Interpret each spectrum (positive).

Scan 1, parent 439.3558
109.101, int 9 <C8H13+>
121.100, int 5
135.116, int 2 <C10H15+>
137.133, int 2
161.133, int 2
175.145, int 2
213.162, int 2 <C16H21+>
235.167, int 2 <C15H23O2+>
285.225, int 4
309.227, int 2
403.335, int 3 <C30H43+ (2 H2O lost)>
421.345, int 21 <C30H45O+ (H2O lost)>
422.356, int 4
439.357, int 100 <precursor>
Composition C30H47O2+; not identified further. Estimated probability 0.99. Retention time: 501 s.

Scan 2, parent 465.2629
105.033, int 19 <C7H5O+>
121.101, int 6
157.101, int 6 <C12H13+>
175.148, int 6 <C13H19+>
183.117, int 9 <C14H15+>
195.116, int 7 <C15H15+>
199.147, int 8 <C15H19+>
209.132, int 21 <C16H17+>
223.147, int 9 <C17H19+>
265.195, int 100 <C20H25+>
266.198, int 15
283.205, int 30 <C20H27O+>
387.231, int 20 <C27H31O2+ (C2H6O3 lost)>
465.263, int 9 <precursor>
Composition C29H37O5+; not identified further. Estimated probability 0.98. Retention time: 507 s.

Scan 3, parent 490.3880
121.100, int 4
149.132, int 5
223.169, int 4
379.298, int 6 <C27H39O+>
397.310, int 9 <C27H41O2+ (C3H11NO2 lost)>
419.329, int 4
421.345, int 6
437.340, int 17 <C30H45O2+ (2 H2O + NH3 lost)>
439.356, int 19
440.359, int 4
455.351, int 39 <C30H47O3+ (H2O + NH3 lost)>
456.355, int 7
473.362, int 100 <C30H49O4+ (NH3 lost)>
474.366, int 23
Composition C30H52NO4+; not identified further. Estimated probability 0.99. Retention time: 508 s.

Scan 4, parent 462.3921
163.148, int 5 <C12H19+>
175.141, int 4
191.179, int 11 <C14H23+>
197.153, int 4
201.162, int 4
219.177, int 5
237.184, int 5 <C15H25O2+>
265.194, int 5
409.347, int 10 <C29H45O+ (2 H2O + NH3 lost)>
427.355, int 44 <C29H47O2+ (H2O + NH3 lost)>
428.359, int 10
445.367, int 100 <C29H49O3+ (NH3 lost)>
446.370, int 21
462.395, int 9 <precursor>
Composition C29H52NO3+; not identified further. Estimated probability 1.00. Retention time: 510 s.

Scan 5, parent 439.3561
109.101, int 11 <C8H13+>
121.099, int 2
135.117, int 2
161.130, int 2
175.147, int 2 <C13H19+>
193.159, int 2
205.158, int 2 <C14H21O+>
217.196, int 4
221.152, int 3 <C14H21O2+>
339.267, int 2 <C24H35O+>
403.334, int 2 <C30H43+ (2 H2O lost)>
421.345, int 16 <C30H45O+ (H2O lost)>
422.348, int 4
439.356, int 100 <precursor>
Composition C30H47O2+; not identified further. Class: Prenol lipids. Estimated probability 1.00. Retention time: 514 s.

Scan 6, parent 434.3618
95.085, int 8 <C7H11+>
163.146, int 4
191.179, int 42 <C14H23+>
192.184, int 4
195.137, int 6 <C12H19O2+>
203.176, int 4
207.139, int 4
209.153, int 27 <C13H21O2+>
363.300, int 4
381.317, int 4
399.324, int 100 <C27H43O2+ (H2O + NH3 lost)>
400.327, int 19
417.334, int 12 <C27H45O3+ (NH3 lost)>
434.363, int 7 <precursor>
C27H48NO3+; most likely C27H44O3 as [M+NH4]+. No structure assigned. Estimated probability 0.99. Retention time: 514 s.

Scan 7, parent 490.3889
149.133, int 3
379.299, int 4 <C27H39O+>
397.309, int 10 <C27H41O2+ (C3H11NO2 lost)>
419.331, int 3
421.346, int 14
437.339, int 13 <C30H45O2+ (2 H2O + NH3 lost)>
439.357, int 37
440.360, int 7
455.351, int 26 <C30H47O3+ (H2O + NH3 lost)>
456.356, int 6
473.363, int 100 <C30H49O4+ (NH3 lost)>
474.365, int 18
C30H52NO4+; most likely C30H48O4 as [M+NH4]+. No structure assigned. Estimated probability 0.95. Retention time: 516 s.

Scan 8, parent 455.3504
161.131, int 10
175.147, int 6 <C13H19+>
187.149, int 5
205.156, int 5 <C14H21O+>
217.158, int 7 <C15H21O+>
339.266, int 6 <C24H35O+>
379.297, int 11 <C27H39O+ (C3H8O2 lost)>
397.310, int 26 <C27H41O2+ (C3H6O lost)>
398.311, int 6
413.303, int 8 <C27H41O3+ (C3H6 lost)>
421.346, int 16
437.340, int 28 <C30H45O2+ (H2O lost)>
438.344, int 6
455.351, int 100 <precursor>
Composition C30H47O3+; not identified further. Estimated probability 1.00. Retention time: 517 s.

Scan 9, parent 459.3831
135.116, int 5 <C10H15+>
149.132, int 6
187.146, int 5 <C14H19+>
201.163, int 12 <C15H21+>
203.178, int 11 <C15H23+>
233.189, int 7 <C16H25O+>
251.199, int 26 <C16H27O2+>
283.240, int 7 <C21H31+>
405.349, int 10 <C30H45+ (3 H2O lost)>
423.362, int 89 <C30H47O+ (2 H2O lost)>
424.365, int 24
441.371, int 63 <C30H49O2+ (H2O lost)>
442.375, int 17
459.383, int 100 <precursor>
Composition C30H51O3+; not identified further. Estimated probability 1.00. Retention time: 524 s.

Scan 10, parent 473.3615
109.100, int 15 <C8H13+>
135.116, int 13 <C10H15+>
161.131, int 17
175.147, int 17 <C13H19+>
187.147, int 15 <C14H19+>
229.194, int 13 <C17H25+>
397.306, int 21 <C27H41O2+ (C3H8O2 lost)>
419.328, int 13 <C30H43O+ (3 H2O lost)>
421.346, int 20
437.340, int 51 <C30H45O2+ (2 H2O lost)>
439.355, int 61
455.348, int 100 <C30H47O3+ (H2O lost)>
456.352, int 26
473.360, int 97 <precursor>
Composition C30H49O4+; not identified further. Class: Prenol lipids. Estimated probability 1.00. Retention time: 525 s.

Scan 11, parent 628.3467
227.103, int 18
237.164, int 12 <C18H21+>
247.147, int 10 <C19H19+>
265.157, int 44 <C19H21O+>
269.114, int 11
275.139, int 10
283.167, int 27 <C19H23O2+>
293.151, int 87 <C20H21O2+>
294.158, int 11
311.163, int 100 <C20H23O3+>
312.166, int 12
353.172, int 12 <C22H25O4+>
371.182, int 20 <C22H27O5+>
445.220, int 13 <C25H33O7+>
C35H50NO9+; most likely C35H46O9 as [M+NH4]+. No structure assigned. Class: Prenol lipids. Estimated probability 0.96. Retention time: 525 s.

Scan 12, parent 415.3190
147.116, int 3 <C11H15+>
161.129, int 2
173.132, int 3 <C13H17+>
175.146, int 5
187.145, int 2
193.158, int 3 <C13H21O+>
203.143, int 2 <C14H19O+>
205.158, int 3 <C14H21O+>
221.152, int 3 <C14H21O2+>
247.204, int 6 <C17H27O+>
379.298, int 7 <C27H39O+ (2 H2O lost)>
397.308, int 45 <C27H41O2+ (H2O lost)>
398.314, int 9
415.319, int 100 <precursor>
Composition C27H43O3+; not identified further. Estimated probability 1.00. Retention time: 526 s.

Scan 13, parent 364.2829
95.084, int 13 <C7H11+>
125.095, int 32 <C8H13O+>
145.100, int 6 <C11H13+>
163.148, int 18 <C12H19+>
187.148, int 5 <C14H19+>
191.141, int 5 <C13H19O+>
259.241, int 13 <C19H31+>
269.224, int 46 <C20H29+ (C2H9NO3 lost)>
270.226, int 6
287.235, int 100 <C20H31O+ (C2H7NO2 lost)>
288.237, int 13
329.244, int 7 <C22H33O2+ (H2O + NH3 lost)>
347.256, int 32 <C22H35O3+ (NH3 lost)>
348.256, int 5
Composition C22H38NO3+; not identified further. Estimated probability 1.00. Retention time: 526 s.

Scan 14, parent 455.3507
161.131, int 7
175.147, int 8 <C13H19+>
187.148, int 10 <C14H19+>
201.163, int 7 <C15H21+>
217.159, int 6
313.248, int 7
379.298, int 9 <C27H39O+ (C3H8O2 lost)>
397.310, int 28 <C27H41O2+ (C3H6O lost)>
398.311, int 6
413.303, int 7 <C27H41O3+ (C3H6 lost)>
421.346, int 7
437.341, int 26 <C30H45O2+ (H2O lost)>
438.345, int 8
455.351, int 100 <precursor>
Composition C30H47O3+; not identified further. Estimated probability 1.00. Retention time: 527 s.

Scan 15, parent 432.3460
151.076, int 6
159.118, int 4
187.146, int 5 <C14H19+>
189.161, int 4
191.143, int 8 <C13H19O+>
195.138, int 5
207.176, int 3
209.155, int 7
379.301, int 7
397.309, int 46 <C27H41O2+ (H2O + NH3 lost)>
398.310, int 9
415.320, int 100 <C27H43O3+ (NH3 lost)>
416.326, int 22
432.348, int 6 <precursor>
C27H46NO3+; most likely C27H42O3 as [M+NH4]+. No structure assigned. Class: Steroids and steroid derivatives. Estimated probability 0.94. Retention time: 528 s.

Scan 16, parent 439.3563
109.101, int 9 <C8H13+>
121.100, int 6
133.102, int 3
135.116, int 3 <C10H15+>
175.147, int 4 <C13H19+>
189.163, int 3 <C14H21+>
205.158, int 4 <C14H21O+>
217.193, int 3 <C16H25+>
221.153, int 4 <C14H21O2+>
239.144, int 3
403.336, int 3 <C30H43+ (2 H2O lost)>
421.344, int 18 <C30H45O+ (H2O lost)>
422.347, int 5
439.356, int 100 <precursor>
Composition C30H47O2+; not identified further. Estimated probability 0.98. Retention time: 529 s.

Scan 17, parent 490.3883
173.132, int 14 <C13H17+>
175.147, int 18 <C13H19+>
187.147, int 15 <C14H19+>
273.220, int 13 <C19H29O+>
329.247, int 34 <C22H33O2+>
339.268, int 16
379.299, int 38 <C27H39O+>
397.310, int 97 <C27H41O2+ (C3H11NO2 lost)>
398.311, int 16
437.339, int 19 <C30H45O2+ (2 H2O + NH3 lost)>
439.357, int 52
455.351, int 100 <C30H47O3+ (H2O + NH3 lost)>
456.353, int 21
473.362, int 50 <C30H49O4+ (NH3 lost)>
Best ion formula, uncertain: C30H52NO4+. Estimated probability 0.75. Retention time: 531 s.

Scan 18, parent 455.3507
159.116, int 5 <C12H15+>
161.132, int 8
173.131, int 5 <C13H17+>
175.148, int 8 <C13H19+>
187.147, int 8 <C14H19+>
199.147, int 6 <C15H19+>
201.162, int 8 <C15H21+>
205.158, int 9 <C14H21O+>
379.296, int 5 <C27H39O+ (C3H8O2 lost)>
397.309, int 18 <C27H41O2+ (C3H6O lost)>
413.303, int 11 <C27H41O3+ (C3H6 lost)>
437.340, int 36 <C30H45O2+ (H2O lost)>
438.343, int 8
455.351, int 100 <precursor>
Composition C30H47O3+; not identified further. Estimated probability 1.00. Retention time: 535 s.

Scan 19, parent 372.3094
81.071, int 9
95.085, int 13 <C7H11+>
109.101, int 14 <C8H13+>
123.116, int 12 <C9H15+>
149.132, int 10
161.132, int 9
163.147, int 10 <C12H19+>
165.162, int 8 <C12H21+>
183.102, int 10 <C10H15O3+>
245.226, int 55 <C18H29+>
263.236, int 100 <C18H31O+>
264.237, int 10
337.273, int 53 <C21H37O3+ (H2O + NH3 lost)>
338.275, int 11
Lipid MG 18:2 (C21H38O4, [M+NH4]+); chains and positions are not fixed. Estimated probability 0.93. Retention time: 540 s.

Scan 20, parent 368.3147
95.084, int 13 <C7H11+>
109.100, int 20 <C8H13+>
123.116, int 16 <C9H15+>
135.115, int 11 <C10H15+>
149.133, int 42
163.147, int 30 <C12H19+>
177.163, int 18 <C13H21+>
179.179, int 9 <C13H23+>
191.178, int 13 <C14H23+>
203.179, int 11
217.196, int 23
273.257, int 100 <C20H33+ (C2H9NO3 lost)>
274.261, int 18
291.268, int 46 <C20H35O+ (C2H7NO2 lost)>
C22H42NO3+; most likely C22H38O3 as [M+NH4]+. No structure assigned. Class: Prenol lipids. Estimated probability 0.99. Retention time: 541 s.

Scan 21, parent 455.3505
109.102, int 3
150.055, int 8
161.133, int 3
205.157, int 4 <C14H21O+>
234.155, int 3
311.234, int 10 <C22H31O+>
313.252, int 6 <C22H33O+>
397.310, int 9 <C27H41O2+ (C3H6O lost)>
419.337, int 5
421.350, int 4
437.340, int 17 <C30H45O2+ (H2O lost)>
438.341, int 6
439.352, int 4
455.352, int 100 <precursor>
Composition C30H47O3+; not identified further. Estimated probability 0.98. Retention time: 542 s.

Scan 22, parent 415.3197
85.065, int 8 <C5H9O+>
119.087, int 9
161.131, int 9
173.130, int 9 <C13H17+>
187.147, int 9 <C14H19+>
191.141, int 9 <C13H19O+>
193.158, int 10 <C13H21O+>
205.157, int 9 <C14H21O+>
337.272, int 8 <C21H37O3+ (C6H6 lost)>
379.292, int 11
381.314, int 18
397.310, int 61 <C27H41O2+ (H2O lost)>
398.316, int 14
415.320, int 100 <precursor>
Composition C27H43O3+; not identified further. Estimated probability 0.96. Retention time: 543 s.

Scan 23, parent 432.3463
109.100, int 6 <C8H13+>
123.117, int 4
187.147, int 5 <C14H19+>
189.164, int 5
191.143, int 4 <C13H19O+>
195.138, int 5 <C12H19O2+>
201.164, int 4
209.155, int 7
379.300, int 6 <C27H39O+ (2 H2O + NH3 lost)>
397.309, int 62 <C27H41O2+ (H2O + NH3 lost)>
398.311, int 10
415.320, int 100 <C27H43O3+ (NH3 lost)>
416.323, int 20
432.345, int 5 <precursor>
C27H46NO3+; most likely C27H42O3 as [M+NH4]+. No structure assigned. Class: Steroids and steroid derivatives. Estimated probability 0.98. Retention time: 544 s.

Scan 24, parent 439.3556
95.085, int 3 <C7H11+>
109.100, int 3 <C8H13+>
147.118, int 3
161.131, int 3
163.145, int 4
175.148, int 4
191.177, int 3 <C14H23+>
201.161, int 4
219.174, int 4 <C15H23O+>
287.199, int 5 <C19H27O2+>
403.332, int 4 <C30H43+ (2 H2O lost)>
421.346, int 26 <C30H45O+ (H2O lost)>
422.351, int 5
439.357, int 100 <precursor>
Composition C30H47O2+; not identified further. Estimated probability 0.99. Retention time: 545 s.

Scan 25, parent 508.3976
107.085, int 18 <C8H11+>
121.100, int 24
133.101, int 25
135.115, int 22
141.090, int 25 <C8H13O2+>
147.116, int 18 <C11H15+>
159.114, int 18
161.131, int 25
201.164, int 16
215.180, int 17 <C16H23+>
439.356, int 25
473.361, int 100 <C30H49O4+ (H2O + NH3 lost)>
474.360, int 19
491.372, int 23 <C30H51O5+ (NH3 lost)>
C30H54NO5+; most likely C30H50O5 as [M+NH4]+. No structure assigned. Estimated probability 0.96. Retention time: 545 s.

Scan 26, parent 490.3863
121.102, int 18
175.139, int 18
221.148, int 19
247.167, int 17 <C16H23O2+>
325.286, int 54 <C24H37+>
343.299, int 39 <C24H39O+>
397.307, int 29 <C27H41O2+ (C3H11NO2 lost)>
421.349, int 25
437.339, int 25 <C30H45O2+ (2 H2O + NH3 lost)>
439.359, int 59
455.349, int 43 <C30H47O3+ (H2O + NH3 lost)>
473.361, int 100 <C30H49O4+ (NH3 lost)>
474.364, int 21
490.389, int 18 <precursor>
C30H52NO4+; most likely C30H48O4 as [M+NH4]+. No structure assigned. Estimated probability 0.98. Retention time: 548 s.

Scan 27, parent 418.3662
135.116, int 30 <C10H15+>
149.131, int 10
161.133, int 10
175.149, int 9
191.179, int 10 <C14H23+>
193.160, int 8
203.177, int 10 <C15H23+>
221.189, int 8 <C15H25O+>
365.320, int 18 <C27H41+ (2 H2O + NH3 lost)>
383.331, int 100 <C27H43O+ (H2O + NH3 lost)>
384.333, int 25
401.341, int 49 <C27H45O2+ (NH3 lost)>
402.345, int 11
418.366, int 13 <precursor>
Composition C27H48NO2+; not identified further. Estimated probability 1.00. Retention time: 551 s.

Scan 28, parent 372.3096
95.085, int 10 <C7H11+>
109.101, int 9 <C8H13+>
123.116, int 10 <C9H15+>
149.132, int 7
161.132, int 6
163.147, int 9 <C12H19+>
165.163, int 8 <C12H21+>
179.178, int 8 <C13H23+>
245.226, int 58 <C18H29+>
246.229, int 6
263.236, int 100 <C18H31O+>
264.238, int 13
337.273, int 40 <C21H37O3+ (H2O + NH3 lost)>
355.283, int 6 <C21H39O4+ (NH3 lost)>
Lipid MG 18:2 (C21H38O4, [M+NH4]+); chains and positions are not fixed. Estimated probability 0.94. Retention time: 555 s.

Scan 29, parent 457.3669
149.132, int 16
159.116, int 3 <C12H15+>
177.162, int 2 <C13H21+>
201.162, int 4 <C15H21+>
233.190, int 3 <C16H25O+>
243.174, int 6 <C17H23O+>
251.200, int 9 <C16H27O2+>
261.185, int 3 <C17H25O2+>
299.237, int 3 <C21H31O+>
421.347, int 11 <C30H45O+ (2 H2O lost)>
422.348, int 2
439.356, int 36 <C30H47O2+ (H2O lost)>
440.360, int 9
457.367, int 100 <precursor>
Composition C30H49O3+; not identified further. Estimated probability 1.00. Retention time: 566 s.

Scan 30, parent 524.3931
93.070, int 38 <C7H9+>
107.085, int 30 <C8H11+>
109.101, int 69 <C8H13+>
111.079, int 30 <C7H11O+>
121.100, int 56
133.098, int 57
135.115, int 100 <C10H15+>
147.116, int 43 <C11H15+>
149.133, int 28
159.117, int 29
175.148, int 29 <C13H19+>
189.163, int 34 <C14H21+>
215.177, int 21 <C16H23+>
357.280, int 22
Composition C30H54NO6+; not identified further. Estimated probability 0.97. Retention time: 569 s.

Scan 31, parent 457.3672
149.132, int 7
177.163, int 1 <C13H21+>
195.175, int 1
201.163, int 2 <C15H21+>
233.190, int 2 <C16H25O+>
243.174, int 4 <C17H23O+>
251.199, int 6 <C16H27O2+>
261.183, int 3 <C17H25O2+>
299.237, int 2 <C21H31O+>
421.345, int 7 <C30H45O+ (2 H2O lost)>
422.350, int 2
439.357, int 28 <C30H47O2+ (H2O lost)>
440.359, int 6
457.368, int 100 <precursor>
Composition C30H49O3+; not identified further. Estimated probability 0.99. Retention time: 572 s.

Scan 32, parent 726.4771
93.070, int 51 <C7H9+>
95.087, int 43
107.085, int 44 <C8H11+>
109.065, int 41 <C7H9O+>
109.101, int 35 <C8H13+>
119.083, int 35
121.101, int 40
133.100, int 42
147.117, int 45
157.102, int 39
259.206, int 57
270.315, int 100 <C18H40N+>
273.184, int 39 <C18H25O2+>
333.245, int 38 <C24H31N+•>
Composition C39H68NO11+; not identified further. Estimated probability 0.98. Retention time: 580 s.

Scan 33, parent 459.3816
149.132, int 17
167.143, int 8 <C11H19O+>
177.163, int 6 <C13H21+>
201.163, int 13 <C15H21+>
203.180, int 13
227.179, int 8 <C17H23+>
233.188, int 20 <C16H25O+>
251.199, int 15 <C16H27O2+>
405.351, int 11 <C30H45+ (3 H2O lost)>
423.362, int 100 <C30H47O+ (2 H2O lost)>
424.364, int 23
441.372, int 77 <C30H49O2+ (H2O lost)>
442.376, int 19
459.382, int 45 <precursor>
Composition C30H51O3+; not identified further. Estimated probability 1.00. Retention time: 582 s.

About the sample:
Organism or sample type: Euphorbia lathyris
Mass spectrometer: Maxis II q-TOF
Preparation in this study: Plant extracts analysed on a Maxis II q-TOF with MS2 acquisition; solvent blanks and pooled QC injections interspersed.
Data set: Various plant parts
